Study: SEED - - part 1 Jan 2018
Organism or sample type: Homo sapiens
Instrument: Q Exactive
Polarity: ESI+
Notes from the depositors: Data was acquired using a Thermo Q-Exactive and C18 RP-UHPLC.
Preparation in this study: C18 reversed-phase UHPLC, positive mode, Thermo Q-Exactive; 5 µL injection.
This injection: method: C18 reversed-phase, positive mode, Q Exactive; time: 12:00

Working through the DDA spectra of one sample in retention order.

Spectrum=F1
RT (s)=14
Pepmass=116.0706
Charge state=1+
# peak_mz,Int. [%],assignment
70.0654,100,C4H8N+ (CH2O2 lost)
71.0688,3,
72.0281,7,
98.0601,2,
116.0705,28,C5H10NO2+ precursor
Call: Ion formula C5H10NO2+; adduct and structure open. Likely class: Carboxylic acids and derivatives. Estimated probability 1.00.

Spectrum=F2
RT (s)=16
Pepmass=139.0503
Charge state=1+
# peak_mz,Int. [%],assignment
74.0966,9,
80.9479,27,
93.0447,8,C5H5N2+ (CH2O2 lost)
94.0650,3,
95.0603,11,C5H7N2+ (CO2 lost)
96.0443,36,C5H6NO+ (HNCO lost)
121.0395,100,C6H5N2O+ (H2O lost)
122.0432,4,
139.0501,54,C6H7N2O2+ precursor
Call: C6H7N2O2+; most likely C6H6N2O2 as [M+H]+. No structure assigned. Estimated probability 0.98.
Candidates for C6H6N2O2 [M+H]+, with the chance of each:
Urocanic acid, O=C(O)C=Cc1cnc[nH]1, p=0.42
2-(1H-pyrimidin-6-ylidene)acetic acid, O=C(O)C=C1C=CN=CN1, p=0.10
N=C1N=CC=CC1C(=O)O (in silico), p=0.05
other, p=0.43

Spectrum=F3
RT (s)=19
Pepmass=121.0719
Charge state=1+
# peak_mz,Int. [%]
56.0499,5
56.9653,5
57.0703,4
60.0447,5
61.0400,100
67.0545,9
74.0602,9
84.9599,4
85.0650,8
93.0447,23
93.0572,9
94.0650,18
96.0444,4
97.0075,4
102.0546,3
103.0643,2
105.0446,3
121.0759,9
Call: Ion formula C2H9N4O2+; adduct and structure open. Estimated probability 0.95.
